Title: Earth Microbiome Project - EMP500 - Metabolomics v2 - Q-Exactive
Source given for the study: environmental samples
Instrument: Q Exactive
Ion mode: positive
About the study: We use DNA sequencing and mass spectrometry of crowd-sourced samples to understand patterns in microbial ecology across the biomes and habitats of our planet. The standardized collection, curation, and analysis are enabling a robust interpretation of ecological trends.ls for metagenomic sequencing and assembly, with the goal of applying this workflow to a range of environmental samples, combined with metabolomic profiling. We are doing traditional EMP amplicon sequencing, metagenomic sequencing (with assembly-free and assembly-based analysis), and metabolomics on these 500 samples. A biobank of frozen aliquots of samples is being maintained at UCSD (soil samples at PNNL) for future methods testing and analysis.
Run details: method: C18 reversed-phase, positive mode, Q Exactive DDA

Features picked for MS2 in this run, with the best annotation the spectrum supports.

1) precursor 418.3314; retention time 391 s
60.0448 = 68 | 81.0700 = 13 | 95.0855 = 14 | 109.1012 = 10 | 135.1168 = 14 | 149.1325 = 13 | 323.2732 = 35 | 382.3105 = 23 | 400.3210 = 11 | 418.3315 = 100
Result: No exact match. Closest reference: Lithocholyl Ethanolamine, CC(CCC(=O)NCCO)C1CCC2C3CCC4CC(O)CCC4(C)C3CCC12C ([M+H]+ 420.3472), shifted by -2.0157 (-H2). So [M+H]+ of C26H43NO3. Likely change: two fewer hydrogens (one more ring or double bond). The formula is firmer than the structure.
Assigned peaks: 60.0448: C2H6NO+; 81.0700: C6H9+; 95.0855: C7H11+; 109.1012: C8H13+; 135.1168: C10H15+; 149.1325: C11H17+; 323.2732: C24H35+ loss of C2H9NO3; 400.3210: C26H42NO2+ loss of H2O; 418.3315: C26H44NO3+ precursor

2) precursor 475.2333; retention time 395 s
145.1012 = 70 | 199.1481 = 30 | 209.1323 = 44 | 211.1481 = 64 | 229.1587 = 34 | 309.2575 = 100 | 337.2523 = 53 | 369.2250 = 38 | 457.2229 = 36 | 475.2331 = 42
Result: Precursor ion composition C26H35O8+; no structure assigned.
Assigned peaks: 145.1012: C11H13+; 199.1481: C15H19+; 209.1323: C16H17+; 211.1481: C16H19+; 229.1587: C16H21O+; 309.2575: C23H33+; 457.2229: C26H33O7+ loss of H2O; 475.2331: C26H35O8+ precursor

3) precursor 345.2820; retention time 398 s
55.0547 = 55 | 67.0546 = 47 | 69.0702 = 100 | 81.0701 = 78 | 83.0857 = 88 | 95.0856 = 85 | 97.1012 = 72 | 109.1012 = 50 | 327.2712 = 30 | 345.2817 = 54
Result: Level 4: C20H40O2S | [M+H]+.
Assigned peaks: 55.0547: C4H7+; 67.0546: C5H7+; 69.0702: C5H9+; 81.0701: C6H9+; 83.0857: C6H11+; 95.0856: C7H11+; 97.1012: C7H13+; 109.1012: C8H13+; 327.2712: C20H39OS+ loss of H2O; 345.2817: C20H41O2S+ precursor

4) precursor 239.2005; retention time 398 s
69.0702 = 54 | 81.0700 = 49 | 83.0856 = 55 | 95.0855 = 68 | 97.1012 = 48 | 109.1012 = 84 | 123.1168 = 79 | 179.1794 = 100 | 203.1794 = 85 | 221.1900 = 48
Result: The ion is C15H27O2+.
Assigned peaks: 69.0702: C5H9+; 81.0700: C6H9+; 83.0856: C6H11+; 95.0855: C7H11+; 97.1012: C7H13+; 109.1012: C8H13+; 123.1168: C9H15+; 179.1794: C13H23+ loss of C2H4O2; 203.1794: C15H23+ loss of 2 H2O; 221.1900: C15H25O+ loss of H2O

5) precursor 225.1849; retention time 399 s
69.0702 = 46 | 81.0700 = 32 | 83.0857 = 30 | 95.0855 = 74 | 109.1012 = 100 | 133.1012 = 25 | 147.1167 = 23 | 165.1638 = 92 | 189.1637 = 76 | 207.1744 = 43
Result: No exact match. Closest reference: 5-hydroxyculmorin, CC1(C)C(O)CCC2(C)C3C(O)CC2(C)C(O)C31 ([M+H-H2O]+ 237.1849), shifted by -12.0000 (-C). Ion formula C14H25O2+. The formula is firmer than the structure.
Assigned peaks: 69.0702: C5H9+; 81.0700: C6H9+; 83.0857: C6H11+; 95.0855: C7H11+; 109.1012: C8H13+; 147.1167: C11H15+ loss of C3H10O2; 165.1638: C12H21+ loss of C2H4O2; 189.1637: C14H21+ loss of 2 H2O; 207.1744: C14H23O+ loss of H2O

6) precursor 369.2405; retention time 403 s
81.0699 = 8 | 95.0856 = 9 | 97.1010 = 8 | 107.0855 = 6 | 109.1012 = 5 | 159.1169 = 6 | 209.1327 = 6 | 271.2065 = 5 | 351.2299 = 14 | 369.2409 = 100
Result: C22H34NaO3+; most likely C22H34O3 as [M+Na]+. No structure assigned.
Assigned peaks: 81.0699: C6H9+; 95.0856: C7H11+; 97.1010: C7H13+; 107.0855: C8H11+; 109.1012: C8H13+; 159.1169: C12H15+; 271.2065: C19H27O+ loss of C3H7NaO2; 351.2299: C22H32NaO2+ loss of H2O; 369.2409: C22H34NaO3+ precursor
Candidates for C22H34O3 [M+Na]+, with the chance of each: CC(=O)C1(O)C(C)CC2C3CC=C4CC(O)CCC4(C)C3CCC21C: 7%; C=C1C(=CC=C2CCCC3(C)C2CCC3C(C)CO)CC(O)CC1O: 7%; 3Beta-Hydroxy-23,24-Bisnorchol-5-Enic Acid, CC(C(=O)O)C1CCC2C3CC=C4CC(O)CCC4(C)C3CCC12C: 6%; CC(C=O)C1CCC2C3C(O)C=C4CC(O)CCC4(C)C3CCC12C: 4%; something else: 76%

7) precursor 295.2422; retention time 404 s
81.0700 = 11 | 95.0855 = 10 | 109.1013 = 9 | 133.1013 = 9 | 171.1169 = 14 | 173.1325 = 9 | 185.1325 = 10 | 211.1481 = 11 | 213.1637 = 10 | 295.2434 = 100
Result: The ion is C22H31+.
Assigned peaks: 81.0700: C6H9+; 95.0855: C7H11+; 109.1013: C8H13+; 133.1013: C10H13+; 171.1169: C13H15+; 173.1325: C13H17+; 185.1325: C14H17+; 211.1481: C16H19+ loss of C6H12; 213.1637: C16H21+ loss of C6H10; 295.2434: C22H31+ precursor

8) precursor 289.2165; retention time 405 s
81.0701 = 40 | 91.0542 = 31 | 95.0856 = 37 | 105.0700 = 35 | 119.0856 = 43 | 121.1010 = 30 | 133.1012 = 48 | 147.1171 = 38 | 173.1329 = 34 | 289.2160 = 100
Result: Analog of FA 20:5 ethyl ester; mass difference -42.0470, -C3H6. Ion C19H29O2+, neutral C19H28O2. Probably C3H6 fewer (shorter chain); the site is not known. The formula is firmer than the structure.
Assigned peaks: 81.0701: C6H9+; 91.0542: C7H7+; 95.0856: C7H11+; 105.0700: C8H9+; 119.0856: C9H11+; 133.1012: C10H13+; 147.1171: C11H15+; 173.1329: C13H17+; 289.2160: C19H29O2+ precursor

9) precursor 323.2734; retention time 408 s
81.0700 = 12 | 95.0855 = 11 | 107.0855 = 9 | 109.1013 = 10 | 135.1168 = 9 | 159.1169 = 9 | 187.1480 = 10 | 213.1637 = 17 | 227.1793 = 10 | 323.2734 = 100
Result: The ion is C24H35+.
Assigned peaks: 81.0700: C6H9+; 95.0855: C7H11+; 107.0855: C8H11+; 109.1013: C8H13+; 135.1168: C10H15+; 159.1169: C12H15+; 187.1480: C14H19+; 213.1637: C16H21+; 227.1793: C17H23+ loss of C7H12; 323.2734: C24H35+ precursor

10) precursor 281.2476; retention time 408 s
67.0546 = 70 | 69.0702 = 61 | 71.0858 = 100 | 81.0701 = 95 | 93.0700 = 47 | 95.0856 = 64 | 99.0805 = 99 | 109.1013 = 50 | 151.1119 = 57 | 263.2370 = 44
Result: C18H32O2, [M+H]+: FA 18:2 or an isomer (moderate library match). Ambiguous: Chaulmoogric Acid fits too.
Assigned peaks: 67.0546: C5H7+; 69.0702: C5H9+; 71.0858: C5H11+; 81.0701: C6H9+; 93.0700: C7H9+; 95.0856: C7H11+; 99.0805: C6H11O+; 109.1013: C8H13+

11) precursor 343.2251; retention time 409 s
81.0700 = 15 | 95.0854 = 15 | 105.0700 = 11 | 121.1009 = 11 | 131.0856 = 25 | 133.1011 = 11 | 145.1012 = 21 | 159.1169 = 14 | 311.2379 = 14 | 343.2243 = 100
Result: The ion is C20H32NaO3+. Another ion of the same compound would help confirm this.
Assigned peaks: 81.0700: C6H9+; 95.0854: C7H11+; 105.0700: C8H9+; 131.0856: C10H11+; 133.1011: C10H13+; 145.1012: C11H13+; 159.1169: C12H15+; 343.2243: C20H32NaO3+ precursor

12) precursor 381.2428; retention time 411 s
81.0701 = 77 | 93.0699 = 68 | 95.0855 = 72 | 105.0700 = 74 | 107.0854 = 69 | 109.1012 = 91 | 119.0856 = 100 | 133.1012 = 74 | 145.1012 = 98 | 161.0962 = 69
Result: The ion is C25H33O3+.
Assigned peaks: 81.0701: C6H9+; 93.0699: C7H9+; 95.0855: C7H11+; 105.0700: C8H9+; 107.0854: C8H11+; 109.1012: C8H13+; 119.0856: C9H11+; 133.1012: C10H13+; 145.1012: C11H13+; 161.0962: C11H13O+

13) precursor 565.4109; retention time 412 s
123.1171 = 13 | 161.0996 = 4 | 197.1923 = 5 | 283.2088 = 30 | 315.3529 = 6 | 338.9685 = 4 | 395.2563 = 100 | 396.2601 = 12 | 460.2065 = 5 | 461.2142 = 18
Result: Unknown.

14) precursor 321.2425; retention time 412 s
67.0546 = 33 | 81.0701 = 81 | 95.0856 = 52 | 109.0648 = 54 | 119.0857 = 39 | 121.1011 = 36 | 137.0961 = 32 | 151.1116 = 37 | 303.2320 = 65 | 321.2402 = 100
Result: Unknown.

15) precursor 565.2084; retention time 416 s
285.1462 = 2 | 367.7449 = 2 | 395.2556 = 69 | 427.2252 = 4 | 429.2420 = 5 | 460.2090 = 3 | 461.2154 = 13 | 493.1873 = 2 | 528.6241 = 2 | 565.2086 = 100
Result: No annotation.

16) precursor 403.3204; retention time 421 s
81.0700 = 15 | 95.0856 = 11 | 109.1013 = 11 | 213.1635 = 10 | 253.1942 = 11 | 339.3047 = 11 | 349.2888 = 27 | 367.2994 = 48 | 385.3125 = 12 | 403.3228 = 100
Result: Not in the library, but it fragments like cholestan-6-oxo-3,5-diol (LMST01010126) (CC(C)CCCC(C)C1CCC2C3CC(=O)C4(O)CC(O)CCC4(C)C3CCC12C) offset by -16.0313 = -CH4. Formula C26H42O3, [M+H]+. The scaffold is a hypothesis.
Assigned peaks: 81.0700: C6H9+; 95.0856: C7H11+; 109.1013: C8H13+; 339.3047: C25H39+ loss of CH2O2 + H2O; 349.2888: C26H37+ loss of 3 H2O; 367.2994: C26H39O+ loss of 2 H2O; 403.3228: C26H43O3+ precursor

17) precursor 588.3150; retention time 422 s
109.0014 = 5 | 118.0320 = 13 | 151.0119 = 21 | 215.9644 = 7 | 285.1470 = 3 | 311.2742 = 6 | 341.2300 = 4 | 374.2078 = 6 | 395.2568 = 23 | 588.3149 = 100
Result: Not annotated.

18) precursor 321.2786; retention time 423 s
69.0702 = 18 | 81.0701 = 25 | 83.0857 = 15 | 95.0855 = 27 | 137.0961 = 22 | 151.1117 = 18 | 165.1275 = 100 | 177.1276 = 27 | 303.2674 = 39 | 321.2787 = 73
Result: The ion is C21H37O2+.
Assigned peaks: 69.0702: C5H9+; 81.0701: C6H9+; 83.0857: C6H11+; 95.0855: C7H11+; 137.0961: C9H13O+; 151.1117: C10H15O+; 165.1275: C11H17O+; 177.1276: C12H17O+; 303.2674: C21H35O+ loss of H2O; 321.2787: C21H37O2+ precursor

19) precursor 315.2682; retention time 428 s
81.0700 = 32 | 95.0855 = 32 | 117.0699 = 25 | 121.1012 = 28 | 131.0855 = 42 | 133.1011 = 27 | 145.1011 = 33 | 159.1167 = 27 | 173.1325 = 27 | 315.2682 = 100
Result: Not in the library, but it fragments like 2-Androstenone (CC12CCC3C(CCC4CC=CCC43C)C1CCC2=O) offset by +42.0470 = +C3H6. Formula C22H34O, [M+H]+. The formula is firmer than the structure.
Assigned peaks: 81.0700: C6H9+; 95.0855: C7H11+; 117.0699: C9H9+; 131.0855: C10H11+; 133.1011: C10H13+; 145.1011: C11H13+; 159.1167: C12H15+; 173.1325: C13H17+; 315.2682: C22H35O+ precursor

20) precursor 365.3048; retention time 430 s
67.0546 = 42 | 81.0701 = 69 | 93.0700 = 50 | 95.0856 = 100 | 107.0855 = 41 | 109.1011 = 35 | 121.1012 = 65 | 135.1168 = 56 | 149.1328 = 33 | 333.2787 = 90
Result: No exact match. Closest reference: FA 18:1;O methyl ester ([M+H-H2O]+ 295.2632), shifted by +70.0419 (+C4H6O). That gives C23H41O3+. Treat the relationship as a lead only.
Assigned peaks: 67.0546: C5H7+; 81.0701: C6H9+; 93.0700: C7H9+; 95.0856: C7H11+; 107.0855: C8H11+; 109.1011: C8H13+; 135.1168: C10H15+; 149.1328: C11H17+; 333.2787: C22H37O2+ loss of CH4O

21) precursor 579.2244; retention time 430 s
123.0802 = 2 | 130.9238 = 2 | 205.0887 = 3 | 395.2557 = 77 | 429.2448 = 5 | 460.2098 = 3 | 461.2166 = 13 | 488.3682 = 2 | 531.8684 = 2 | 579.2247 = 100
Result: Not annotated.

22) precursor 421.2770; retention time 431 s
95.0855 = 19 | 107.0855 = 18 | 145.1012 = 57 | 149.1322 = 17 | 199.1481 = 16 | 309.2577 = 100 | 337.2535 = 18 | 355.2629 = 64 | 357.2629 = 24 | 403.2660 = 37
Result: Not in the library, but it fragments like methyl (3alpha)-3-hydroxy-12-oxocholan-24-oate (COC(=O)CCC(C)C1CCC2C3CCC4CC(O)CCC4(C)C3CC(=O)C12C) offset by +15.9772 = +S -O. Ion C25H41O3S+, neutral C25H40O3S. Treat the relationship as a lead only.
Assigned peaks: 95.0855: C7H11+; 107.0855: C8H11+; 145.1012: C11H13+; 149.1322: C11H17+; 199.1481: C15H19+; 309.2577: C23H33+; 337.2535: C24H33O+ loss of CH8O2S; 355.2629: C24H35O2+ loss of CH6OS; 403.2660: C25H39O2S+ loss of H2O

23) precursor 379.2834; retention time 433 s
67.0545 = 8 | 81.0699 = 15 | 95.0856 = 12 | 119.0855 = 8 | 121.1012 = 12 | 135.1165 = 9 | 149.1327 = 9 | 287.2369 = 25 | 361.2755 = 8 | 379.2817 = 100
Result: No annotation.

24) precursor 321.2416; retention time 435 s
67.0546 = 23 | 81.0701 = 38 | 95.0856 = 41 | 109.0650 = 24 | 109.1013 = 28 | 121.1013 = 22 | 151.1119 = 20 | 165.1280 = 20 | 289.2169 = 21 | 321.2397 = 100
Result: Unassigned.

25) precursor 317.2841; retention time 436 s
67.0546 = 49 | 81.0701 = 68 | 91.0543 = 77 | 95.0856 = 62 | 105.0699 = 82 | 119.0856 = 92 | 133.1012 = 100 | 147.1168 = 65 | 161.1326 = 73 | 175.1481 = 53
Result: The ion is C22H37O+.
Assigned peaks: 67.0546: C5H7+; 81.0701: C6H9+; 91.0543: C7H7+; 95.0856: C7H11+; 105.0699: C8H9+; 119.0856: C9H11+; 133.1012: C10H13+; 147.1168: C11H15+; 161.1326: C12H17+; 175.1481: C13H19+

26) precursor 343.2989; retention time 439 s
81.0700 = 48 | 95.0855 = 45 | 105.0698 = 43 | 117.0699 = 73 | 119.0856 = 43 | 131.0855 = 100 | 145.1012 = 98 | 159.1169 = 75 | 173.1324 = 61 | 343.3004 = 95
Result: The ion is C24H39O+.
Assigned peaks: 81.0700: C6H9+; 95.0855: C7H11+; 105.0698: C8H9+; 117.0699: C9H9+; 119.0856: C9H11+; 131.0855: C10H11+; 145.1012: C11H13+; 159.1169: C12H15+; 173.1324: C13H17+; 343.3004: C24H39O+ precursor

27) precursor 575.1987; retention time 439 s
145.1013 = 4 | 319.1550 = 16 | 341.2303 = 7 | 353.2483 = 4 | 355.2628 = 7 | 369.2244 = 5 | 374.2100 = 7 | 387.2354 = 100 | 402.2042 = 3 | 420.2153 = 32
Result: No annotation.

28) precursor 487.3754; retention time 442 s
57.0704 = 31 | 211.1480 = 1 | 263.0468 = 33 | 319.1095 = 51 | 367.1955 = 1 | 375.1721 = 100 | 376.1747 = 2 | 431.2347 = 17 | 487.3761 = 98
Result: Unassigned.

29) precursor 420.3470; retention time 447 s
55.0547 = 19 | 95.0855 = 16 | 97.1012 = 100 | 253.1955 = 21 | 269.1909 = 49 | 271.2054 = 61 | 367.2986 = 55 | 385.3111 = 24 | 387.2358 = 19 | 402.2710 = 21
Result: The ion is C26H46NO3+.
Assigned peaks: 55.0547: C4H7+; 95.0855: C7H11+; 97.1012: C7H13+; 367.2986: C26H39O+ loss of 2 H2O + NH3; 385.3111: C26H41O2+ loss of H2O + NH3

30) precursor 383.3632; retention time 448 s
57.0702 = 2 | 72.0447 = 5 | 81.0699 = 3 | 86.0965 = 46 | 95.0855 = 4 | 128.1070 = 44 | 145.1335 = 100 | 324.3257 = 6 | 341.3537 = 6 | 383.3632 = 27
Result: C23H47N2O2+; most likely C23H46N2O2 as [M+H]+. No structure assigned.
Assigned peaks: 72.0447: C3H6NO+; 86.0965: C5H12N+; 128.1070: C7H14NO+; 145.1335: C7H17N2O+; 324.3257: C21H42NO+ loss of C2H5NO; 341.3537: C21H45N2O+ loss of C2H2O; 383.3632: C23H47N2O2+ precursor
Candidates for C23H46N2O2 [M+H]+, with the chance of each: CCCCCCCCCCCCCCCC(=O)NCCCCCNC(C)=O (in silico): 19%; something else: 81%

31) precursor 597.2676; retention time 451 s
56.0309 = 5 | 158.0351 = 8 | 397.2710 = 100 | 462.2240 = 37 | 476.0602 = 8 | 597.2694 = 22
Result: Unknown.

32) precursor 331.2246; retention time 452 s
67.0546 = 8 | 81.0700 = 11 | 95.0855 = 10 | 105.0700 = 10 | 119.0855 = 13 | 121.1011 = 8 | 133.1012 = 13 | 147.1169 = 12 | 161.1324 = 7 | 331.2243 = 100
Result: The ion is C19H32NaO3+. Another ion of the same compound would help confirm this.
Assigned peaks: 67.0546: C5H7+; 81.0700: C6H9+; 95.0855: C7H11+; 105.0700: C8H9+; 119.0855: C9H11+; 133.1012: C10H13+; 147.1169: C11H15+; 161.1324: C12H17+; 331.2243: C19H32NaO3+ precursor

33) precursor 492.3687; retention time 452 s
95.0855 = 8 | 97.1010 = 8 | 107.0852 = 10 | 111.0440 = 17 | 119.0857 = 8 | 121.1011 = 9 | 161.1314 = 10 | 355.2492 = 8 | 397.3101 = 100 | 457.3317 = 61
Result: C29H50NO5+; most likely C29H46O5 as [M+NH4]+. No structure assigned.
Assigned peaks: 95.0855: C7H11+; 97.1010: C7H13+; 107.0852: C8H11+; 111.0440: C6H7O2+; 119.0857: C9H11+; 355.2492: C20H35O5+; 397.3101: C27H41O2+ loss of C2H9NO3; 457.3317: C29H45O4+ loss of H2O + NH3

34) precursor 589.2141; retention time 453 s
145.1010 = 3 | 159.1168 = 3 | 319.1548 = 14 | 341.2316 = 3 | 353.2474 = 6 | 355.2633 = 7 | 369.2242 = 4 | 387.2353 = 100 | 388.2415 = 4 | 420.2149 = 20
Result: Unassigned.

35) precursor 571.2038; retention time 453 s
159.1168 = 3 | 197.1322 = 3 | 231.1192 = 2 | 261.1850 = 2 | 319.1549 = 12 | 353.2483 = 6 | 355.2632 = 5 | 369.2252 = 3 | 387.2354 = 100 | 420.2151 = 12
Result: Not annotated.

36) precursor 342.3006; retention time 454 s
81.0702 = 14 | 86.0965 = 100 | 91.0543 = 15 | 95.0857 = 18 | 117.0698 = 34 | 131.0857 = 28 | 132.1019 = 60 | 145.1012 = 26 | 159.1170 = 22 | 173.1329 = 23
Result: [M+H]+ of C20H39NO3. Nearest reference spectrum Leu-C14:0, C(CCCCCCCCCC)CCC(=O)NC(CC(C)C)C(=O)O; the fit is partial, so an isomer is as likely. Chain isomers are possible.
Assigned peaks: 81.0702: C6H9+; 86.0965: C5H12N+; 91.0543: C7H7+; 95.0857: C7H11+; 117.0698: C9H9+; 131.0857: C10H11+; 132.1019: C6H14NO2+; 145.1012: C11H13+; 159.1170: C12H15+; 173.1329: C13H17+

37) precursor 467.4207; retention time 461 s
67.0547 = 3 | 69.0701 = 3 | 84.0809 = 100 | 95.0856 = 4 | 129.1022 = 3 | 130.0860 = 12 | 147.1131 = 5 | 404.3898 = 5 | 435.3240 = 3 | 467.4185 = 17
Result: C28H55N2O3+; most likely C28H54N2O3 as [M+H]+. No structure assigned.
Assigned peaks: 84.0809: C5H10N+; 130.0860: C6H12NO2+; 147.1131: C6H15N2O2+; 404.3898: C27H50NO+ loss of CH5NO2; 467.4185: C28H55N2O3+ precursor

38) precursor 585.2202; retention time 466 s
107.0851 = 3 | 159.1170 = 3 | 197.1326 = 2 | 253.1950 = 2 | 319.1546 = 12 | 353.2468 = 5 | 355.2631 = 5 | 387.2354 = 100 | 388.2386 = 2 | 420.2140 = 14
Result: No annotation.
